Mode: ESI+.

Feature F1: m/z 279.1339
124.0759;45 <C7H10NO+>, 140.0710;36, 142.0499;32, 149.0235;1000 <C8H5O3+>, 163.0865;104 <C9H11N2O+>, 216.1013;46, 219.1141;96 <C12H15N2O2+>, 234.1121;97 <C13H16NO3+>, 244.0978;34, 247.1076;268 <C13H15N2O3+>, 261.1233;132 <C14H17N2O3+>, 261.1579;31, 262.1068;90, 279.1336;580 <C14H19N2O4+ precursor>
-> Ion C14H19N2O4+, likely [M+H]+ of C14H18N2O4; structure open. Confidence 0.84. RT = 206 s

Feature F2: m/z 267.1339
117.0552;123 <C5H9O3+>, 124.0761;135 <C7H10NO+>, 133.0863;157 <C6H13O3+>, 137.0837;121 <C8H11NO+•>, 138.0913;143 <C8H12NO+>, 161.0957;131 <C11H13O+>, 165.1027;179 <C9H13N2O+>, 180.1024;115 <C10H14NO2+>, 190.0859;136 <C11H12NO2+>, 207.1139;318 <C11H15N2O2+>, 208.0970;177 <C11H14NO3+>, 222.1122;288 <C12H16NO3+>, 232.0969;142 <C13H14NO3+>, 235.1089;353 <C12H15N2O3+>, 249.1250;283, 250.1074;386 <C13H16NO4+>, 250.1443;99, 267.1360;1000 <C13H19N2O4+ precursor>
-> Tentative composition C13H19N2O4+. Confidence 0.79. RT = 208 s

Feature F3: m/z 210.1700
98.0606;45, 99.0808;43 <C6H11O+>, 100.0762;767, 111.0445;486, 117.0914;1000 <C6H13O2+>, 136.0757;34, 150.0913;109, 164.1069;51, 168.1021;73, 175.1331;73 <C9H19O3+>, 178.0863;167, 192.1017;164, 193.1096;142, 193.1436;415 <C9H21O4+>
-> Composition C9H24NO4+; not identified further. Confidence 0.98. RT = 209 s

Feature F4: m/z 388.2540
87.0447;39, 89.0603;1000 <C4H9O2+ from *CCOCCO>, 133.0861;661 <C6H13O3+ from *CCOCCOCCO>, 177.1123;191 <C8H17O4+ from *CCOCCOCCOCCO>, 283.1754;34, 371.2278;247 <C16H35O9+>
-> C16H34O9, seen as [M+NH4]+; assigned to Octaethylene glycol, OCCOCCOCCOCCOCCOCCOCCOCCO. Confidence 0.91. RT = 209 s.
Possible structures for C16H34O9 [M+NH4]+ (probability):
- 0.91 Octaethylene glycol, OCCOCCOCCOCCOCCOCCOCCOCCO
- 0.09 none of these

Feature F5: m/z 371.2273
87.0447;44 <C4H7O2+>, 89.0603;1000 <C4H9O2+ from *CCOCCO>, 133.0861;538 <C6H13O3+ from *CCOCCOCCO>, 177.1124;106 <C8H17O4+ from *CCOCCOCCOCCO>
-> C16H34O9, seen as [M+H]+; assigned to Octaethylene glycol, OCCOCCOCCOCCOCCOCCOCCOCCO. Confidence 0.92. RT = 210 s.
Possible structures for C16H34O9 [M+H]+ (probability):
- 0.92 Octaethylene glycol, OCCOCCOCCOCCOCCOCCOCCOCCO
- 0.08 none of these

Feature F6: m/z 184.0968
81.0703;31, 82.0658;70 <C5H8N+>, 96.0813;70 <C6H10N+>, 97.0653;33, 106.0655;51 <C7H8N+>, 107.0496;36, 110.0604;1000 <C6H8NO+>, 124.0759;953 <C7H10NO+>, 125.0599;225 <C7H9O2+>, 134.0603;52 <C8H8NO+>, 142.0864;329 <C7H12NO2+>, 152.0706;701 <C8H10NO2+>, 156.1019;48 <C8H14NO2+>, 166.0857;106 <C9H12NO2+>, 166.1229;67, 184.0969;743 <C9H14NO3+ precursor>
-> Ion C9H14NO3+, likely [M+H]+ of C9H13NO3; structure open. Confidence 0.81. RT = 212 s

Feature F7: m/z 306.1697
96.0813;130 <C6H10N+>, 111.0446;18 <C6H7O2+>, 119.0857;26 <C9H11+>, 124.0758;21 <C7H10NO+>, 158.0812;71 <C7H12NO3+>, 173.0601;19 <C11H9O2+>, 177.0915;16 <C11H13O2+>, 205.0861;43 <C12H13O3+>, 214.0871;24, 228.1385;75 <C15H18NO+>, 253.1070;16, 256.1346;130 <C16H18NO2+>, 260.1651;44 <C16H22NO2+>, 274.1443;212 <C16H20NO3+>, 288.1597;167 <C17H22NO3+>, 289.1204;18, 289.1565;18, 306.1704;1000 <C17H24NO4+ precursor>
-> Ion C17H24NO4+, likely [M+H]+ of C17H23NO4; structure open. Confidence 0.86. RT = 213 s

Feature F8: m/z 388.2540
87.0446;37, 89.0603;1000 <C4H9O2+ from *CCOCCO>, 133.0860;694 <C6H13O3+ from *CCOCCOCCO>, 177.1122;209 <C8H17O4+ from *CCOCCOCCOCCO>, 283.1752;35, 327.2014;31, 371.2276;275 <C16H35O9+>
-> C16H34O9, seen as [M+NH4]+; assigned to Octaethylene glycol, OCCOCCOCCOCCOCCOCCOCCOCCO. Confidence 0.91. RT = 215 s.
Possible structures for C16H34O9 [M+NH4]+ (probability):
- 0.91 Octaethylene glycol, OCCOCCOCCOCCOCCOCCOCCOCCO
- 0.09 none of these

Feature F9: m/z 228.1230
109.0652;152 <C7H9O+>, 124.0760;160 <C7H10NO+>, 136.0759;335 <C8H10NO+>, 138.0911;207 <C8H12NO+>, 150.0914;939 <C9H12NO+>, 154.0863;327 <C8H12NO2+>, 162.0914;306 <C10H12NO+>, 165.0908;154 <C10H13O2+>, 168.0649;164 <C8H10NO3+>, 168.1020;902 <C9H14NO2+>, 178.0862;607 <C10H12NO2+>, 193.0858;198 <C11H13O3+>, 196.0599;182, 196.0969;949 <C10H14NO3+>, 210.1125;437 <C11H16NO3+>, 210.1484;208, 211.0970;270 <C11H15O4+>, 228.1232;1000 <C11H18NO4+ precursor>
-> Composition C11H18NO4+; not identified further. Confidence 0.99. RT = 216 s

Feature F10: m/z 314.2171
89.0603;652 <C4H9O2+>, 103.0759;1000 <C5H11O2+>, 133.0861;462 <C6H13O3+>, 147.1017;284 <C7H15O3+>, 177.1125;139, 219.1013;40, 224.1270;32, 233.1165;49, 251.1273;37, 253.1640;40, 261.1132;76, 261.1470;35, 279.1220;161, 279.1577;38, 282.1331;38, 296.1480;37, 297.1355;174, 297.1911;419 <C13H29O7+>
-> Ion C13H32NO7+, likely [M+NH4]+ of C13H28O7; structure open. Confidence 0.97. RT = 217 s.
Possible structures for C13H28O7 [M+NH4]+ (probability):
- 0.46 hexaethylene glycol monomethyl ether, COCCOCCOCCOCCOCCOCCO
- 0.54 none of these

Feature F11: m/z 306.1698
96.0813;129 <C6H10N+>, 115.0871;21, 119.0859;21 <C9H11+>, 124.0760;15 <C7H10NO+>, 177.0913;17 <C11H13O2+>, 205.0858;30 <C12H13O3+>, 214.0858;27, 228.1386;72 <C15H18NO+>, 253.1069;14, 256.1334;117 <C16H18NO2+>, 260.1651;50 <C16H22NO2+>, 261.1234;16, 270.1494;16 <C17H20NO2+>, 274.1087;57, 274.1440;205 <C16H20NO3+>, 288.1601;164 <C17H22NO3+>, 289.1213;16, 306.1703;1000 <C17H24NO4+ precursor>
-> Ion C17H24NO4+, likely [M+H]+ of C17H23NO4; structure open. Confidence 0.87. RT = 219 s

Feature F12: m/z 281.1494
87.0447;59 <C4H7O2+>, 96.0814;58 <C6H10N+>, 122.0602;59 <C7H8NO+>, 124.0759;123 <C7H10NO+>, 161.0966;32 <C11H13O+>, 190.1230;30 <C12H16NO+>, 204.1019;33 <C12H14NO2+>, 208.1334;110 <C12H18NO2+>, 218.1178;39 <C13H16NO2+>, 221.1299;72 <C12H17N2O2+>, 236.1279;97 <C13H18NO3+>, 245.1149;30, 246.1130;44 <C14H16NO3+>, 249.1238;181 <C13H17N2O3+>, 253.1544;89 <C13H21N2O3+>, 263.1383;77, 264.1223;147, 281.1490;1000 <C14H21N2O4+ precursor>
-> Composition C14H21N2O4+; not identified further. Confidence 0.91. RT = 219 s

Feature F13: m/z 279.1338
110.0606;47 <C6H8NO+>, 122.0605;38, 124.0761;58 <C7H10NO+>, 149.0235;1000 <C8H5O3+>, 152.0707;36, 159.0807;37, 160.0756;40, 202.0869;38, 205.0973;39, 218.1181;43 <C13H16NO2+>, 219.1143;87 <C12H15N2O2+>, 233.1287;39, 234.1126;118 <C13H16NO3+>, 247.1082;182 <C13H15N2O3+>, 261.1236;186 <C14H17N2O3+>, 261.1589;79, 262.1069;99, 279.1331;762 <C14H19N2O4+ precursor>
-> Composition C14H19N2O4+; not identified further. Confidence 0.98. RT = 219 s

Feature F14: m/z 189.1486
79.0549;143 <C6H7+>, 81.0705;99 <C6H9+>, 83.0862;40 <C6H11+>, 85.0654;413 <C5H9O+>, 93.0705;251 <C7H9+>, 97.0654;142 <C6H9O+>, 101.0602;65 <C5H9O2+>, 107.0860;224 <C8H11+>, 109.1016;116 <C8H13+>, 111.0810;43 <C7H11O+>, 135.1170;355 <C10H15+>, 141.1276;31, 153.1275;195 <C10H17O+>, 154.0945;37, 171.1381;1000 <C10H19O2+>, 189.1487;36 <C10H21O3+ precursor>
-> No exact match. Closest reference: gamma-Decalactone, CCCCCCC1CCC(=O)O1 ([M+H]+ 171.1380), shifted by +18.0106 (+H2O). That gives C10H21O3+. The link is tentative. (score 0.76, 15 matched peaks). RT = 222 s

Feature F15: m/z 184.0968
110.0604;107 <C6H8NO+>, 124.0759;423 <C7H10NO+>, 125.0599;40, 142.0863;52 <C7H12NO2+>, 152.0706;1000 <C8H10NO2+>, 184.0966;68 <C9H14NO3+ precursor>
-> Composition C9H14NO3+; not identified further. Confidence 1.00. RT = 223 s

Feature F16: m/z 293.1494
83.0498;34 <C5H7O+>, 95.0496;86 <C6H7O+>, 124.0761;81 <C7H10NO+>, 136.0757;71 <C8H10NO+>, 188.1072;36 <C12H14NO+>, 207.1134;40 <C11H15N2O2+>, 216.1023;40 <C13H14NO2+>, 219.1131;33 <C12H15N2O2+>, 230.1182;48 <C14H16NO2+>, 233.1292;37 <C13H17N2O2+>, 247.1458;78, 248.1281;90 <C14H18NO3+>, 258.1133;32 <C15H16NO3+>, 261.1238;166 <C14H17N2O3+>, 275.1393;190 <C15H19N2O3+>, 276.1221;110, 279.1337;34 <C14H19N2O4+>, 293.1497;1000 <C15H21N2O4+ precursor>
-> Composition C15H21N2O4+; not identified further. Confidence 0.96. RT = 227 s.
Possible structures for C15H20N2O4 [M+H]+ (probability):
- 0.19 Epiderstatin, CC1CC(C)C(O)=NC1=CC(=O)CC1CC(=O)N=C(O)C1
- 0.17 Bripiodionen, CC(C)C1OC(=C2C(=O)C(CC(N)=O)N=C2O)C=CC1C
- 0.07 CC1(C)CC(=O)C(C(=N)CC2CC(=O)NC(=O)C2)=C(O)C1
- 0.05 CC1CC(C)C(O)=C(C(=N)CC2CC(=O)NC(=O)C2)C1=O
- 0.52 none of these

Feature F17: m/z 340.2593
83.0499;59 <C5H7O+>, 85.0290;118 <C4H5O2+>, 96.0813;234 <C6H10N+>, 99.0446;389 <C5H7O2+>, 101.0603;95 <C5H9O2+>, 113.1079;78 <C6H13N2+>, 114.0917;186 <C6H12NO+>, 143.0706;64 <C7H11O3+>, 209.1649;476 <C12H21N2O+>, 227.1755;191 <C12H23N2O2+>, 263.1387;101, 287.1278;69, 291.1357;67, 305.1383;109, 309.1444;72, 322.2488;1000 <C18H32N3O2+>, 323.1512;141, 340.2585;887 <C18H34N3O3+ precursor>
-> Composition C18H34N3O3+; not identified further. Confidence 0.98. RT = 228 s

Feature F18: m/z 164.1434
120.0809;191 <C8H10N+>, 135.1042;826 <C9H13N+•>, 136.1119;237 <C9H14N+>, 164.1432;1000 <C11H18N+ precursor>
-> Ion C11H18N+, likely [M+H]+ of C11H17N; structure open. Class: Benzene and substituted derivatives. Confidence 0.97. RT = 230 s.
Possible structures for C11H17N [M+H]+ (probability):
- 0.48 N,N-diethyl-3-methylaniline, CCN(CC)c1cccc(C)c1
- 0.04 N,N-diethyl-4-methylaniline, CCN(CC)c1ccc(C)cc1
- 0.48 none of these

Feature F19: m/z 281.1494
96.0812;71 <C6H10N+>, 99.0446;28 <C5H7O2+>, 122.0604;104 <C7H8NO+>, 124.0760;149 <C7H10NO+>, 125.0600;42 <C7H9O2+>, 140.0705;40 <C7H10NO2+>, 175.1117;29 <C12H15O+>, 190.1234;42 <C12H16NO+>, 208.1331;125 <C12H18NO2+>, 221.1304;32, 236.1279;113 <C13H18NO3+>, 245.1170;34, 246.1128;38 <C14H16NO3+>, 249.1239;82 <C13H17N2O3+>, 253.1546;139 <C13H21N2O3+>, 263.1342;64, 264.1226;77, 281.1493;1000 <C14H21N2O4+ precursor>
-> Composition C14H21N2O4+; not identified further. Confidence 0.91. RT = 231 s

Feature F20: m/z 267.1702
103.0758;172 <C5H11O2+>, 110.0604;120 <C6H8NO+>, 138.0914;291 <C8H12NO+>, 161.0961;146 <C11H13O+>, 189.0912;123 <C12H13O2+>, 190.0860;146 <C11H12NO2+>, 204.1386;596 <C13H18NO+>, 205.0859;183, 206.1180;129 <C12H16NO2+>, 207.1134;193 <C11H15N2O2+>, 222.1125;316 <C12H16NO3+>, 222.1496;130 <C13H20NO2+>, 235.1087;283, 249.1232;188, 249.1595;604 <C14H21N2O2+>, 250.1073;391, 250.1433;180 <C14H20NO3+>, 267.1710;1000 <C14H23N2O3+ precursor>
-> Composition C14H23N2O3+; not identified further. Confidence 1.00. RT = 231 s

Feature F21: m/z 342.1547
80.0501;520 <C5H6N+>, 97.0652;78 <C6H9O+>, 98.0605;365 <C5H8NO+>, 103.0393;317 <C4H7O3+>, 103.0757;83 <C5H11O2+>, 111.0445;83 <C6H7O2+>, 117.0549;1000 <C5H9O3+>, 118.0653;78 <C8H8N+>, 125.0600;83 <C7H9O2+>, 143.0705;77 <C7H11O3+>, 158.0811;112 <C7H12NO3+>, 160.0759;113 <C10H10NO+>, 184.0603;75 <C8H10NO4+>, 210.1121;104 <C11H16NO3+>, 282.1335;485 <C14H20NO5+>, 289.1442;74, 307.1543;92, 342.1590;254 <C16H24NO7+ precursor>
-> Composition C16H24NO7+; not identified further. Confidence 0.98. RT = 234 s

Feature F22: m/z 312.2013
87.0447;1000 <C4H7O2+>, 89.0603;112 <C4H9O2+>, 131.0704;91 <C6H11O3+>, 133.0861;56 <C6H13O3+>, 175.0967;245, 259.1330;60, 263.1491;60 <C12H23O6+>, 277.1447;53, 280.1763;34, 295.1562;82, 312.2038;129 <C13H30NO7+ precursor>
-> Ion C13H30NO7+, likely [M+NH4]+ of C13H26O7; structure open. Confidence 0.96. RT = 235 s.
Possible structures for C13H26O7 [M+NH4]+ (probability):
- 0.18 COCCOCCOCCOCCOCCOC(C)=O
- 0.07 2-methoxy-1,4,7,10,13,16-hexaoxacyclooctadecane, COC1COCCOCCOCCOCCOCCO1
- 0.03 COCCOCCOCCOCCOCCOCC=O
- 0.72 none of these

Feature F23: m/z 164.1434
120.0809;190 <C8H10N+>, 135.1042;827 <C9H13N+•>, 136.1120;233 <C9H14N+>, 164.1433;1000 <C11H18N+ precursor>
-> Ion C11H18N+, likely [M+H]+ of C11H17N; structure open. Confidence 0.97. RT = 236 s.
Possible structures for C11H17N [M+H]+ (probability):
- 0.48 N,N-diethyl-3-methylaniline, CCN(CC)c1cccc(C)c1
- 0.04 N,N-diethyl-4-methylaniline, CCN(CC)c1ccc(C)cc1
- 0.48 none of these

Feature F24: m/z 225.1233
84.0814;69 <C5H10N+>, 99.0444;36, 119.0858;61 <C9H11+>, 121.1014;46 <C9H13+>, 123.0807;71 <C8H11O+>, 147.0808;39, 149.0962;47 <C10H13O+>, 151.0867;51 <C8H11N2O+>, 161.1328;43, 165.0910;41 <C10H13O2+>, 166.1229;33, 180.1384;174, 183.1130;1000 <C9H15N2O2+>, 193.0974;330 <C10H13N2O2+>, 207.1132;97 <C11H15N2O2+>, 207.1382;44, 208.1329;71, 225.1260;59 <C11H17N2O3+ precursor>
-> Ion C11H17N2O3+, likely [M+H]+ of C11H16N2O3; structure open. Confidence 0.86. RT = 238 s

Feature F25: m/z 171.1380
79.0548;113 <C6H7+>, 81.0706;90 <C6H9+>, 83.0861;242 <C6H11+>, 85.0654;64 <C5H9O+>, 88.9531;134, 89.0715;225, 93.0704;291 <C7H9+>, 95.0860;55 <C7H11+>, 97.0653;1000 <C6H9O+>, 107.0859;281 <C8H11+>, 109.1015;85 <C8H13+>, 111.0444;129, 111.0808;192 <C7H11O+>, 125.0963;233 <C8H13O+>, 135.1169;133 <C10H15+>, 153.0911;151, 153.1273;83 <C10H17O+>, 171.1380;377 <C10H19O2+ precursor>
-> Composition C10H19O2+; not identified further. Confidence 1.00. RT = 240 s

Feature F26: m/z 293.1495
122.0605;45 <C7H8NO+>, 124.0759;265 <C7H10NO+>, 136.0759;88 <C8H10NO+>, 152.0711;35 <C8H10NO2+>, 161.1329;51 <C12H17+>, 187.1123;45 <C13H15O+>, 188.1076;38 <C12H14NO+>, 215.1065;33 <C14H15O2+>, 216.1030;41 <C13H14NO2+>, 230.1181;56 <C14H16NO2+>, 232.1339;122 <C14H18NO2+>, 233.1283;47 <C13H17N2O2+>, 247.1446;40 <C14H19N2O2+>, 248.1286;117 <C14H18NO3+>, 261.1240;118 <C14H17N2O3+>, 275.1399;229 <C15H19N2O3+>, 276.1227;151 <C15H18NO4+>, 293.1494;1000 <C15H21N2O4+ precursor>
-> Composition C15H21N2O4+; not identified further. Confidence 0.99. RT = 243 s.
Possible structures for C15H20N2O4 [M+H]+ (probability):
- 0.06 Epiderstatin, CC1CC(C)C(O)=NC1=CC(=O)CC1CC(=O)N=C(O)C1
- 0.04 Bripiodionen, CC(C)C1OC(=C2C(=O)C(CC(N)=O)N=C2O)C=CC1C
- 0.90 none of these

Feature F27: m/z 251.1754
89.0603;20, 101.0602;140 <C5H9O2+>, 113.0600;21 <C6H9O2+>, 117.0550;67, 138.0915;28 <C8H12NO+>, 150.0912;31 <C9H12NO+>, 163.1230;23 <C10H15N2+>, 178.1228;114 <C11H16NO+>, 205.1700;115 <C13H21N2+>, 206.0806;19, 206.1178;213 <C12H16NO2+>, 208.1332;60 <C12H18NO2+>, 216.1023;41, 219.1134;19, 233.1278;18, 233.1650;514 <C14H21N2O+>, 234.1126;391, 251.1755;1000 <C14H23N2O2+ precursor>
-> Ion C14H23N2O2+, likely [M+H]+ of C14H22N2O2; structure open. Confidence 0.94. RT = 244 s

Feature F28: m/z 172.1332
81.0705;60 <C6H9+>, 83.0861;55 <C6H11+>, 91.0548;37, 93.0704;36, 95.0861;77 <C7H11+>, 109.1016;1000 <C8H13+>, 111.0808;49 <C7H11O+>, 112.0842;33, 119.0858;81 <C9H11+>, 137.0962;71 <C9H13O+>, 148.9771;39, 155.1066;125 <C9H15O2+>, 172.1333;84 <C9H18NO2+ precursor>
-> Composition C9H18NO2+; not identified further. Confidence 1.00. RT = 247 s

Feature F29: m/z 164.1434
120.0810;175 <C8H10N+>, 135.1043;768 <C9H13N+•>, 136.1122;217 <C9H14N+>, 164.1434;1000 <C11H18N+ precursor>
-> Ion C11H18N+, likely [M+H]+ of C11H17N; structure open. Class: Benzene and substituted derivatives. Confidence 0.97. RT = 248 s.
Possible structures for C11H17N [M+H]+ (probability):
- 0.48 N,N-diethyl-3-methylaniline, CCN(CC)c1cccc(C)c1
- 0.04 N,N-diethyl-4-methylaniline, CCN(CC)c1ccc(C)cc1
- 0.48 none of these

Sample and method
Source given for the study: environmental samples
Mass spectrometer: Q Exactive
Setting: surface seawater, pier
Material: seawater dissolved organic matter
Method: acidic mobile phase
Study: 2D-DOM I
Accession: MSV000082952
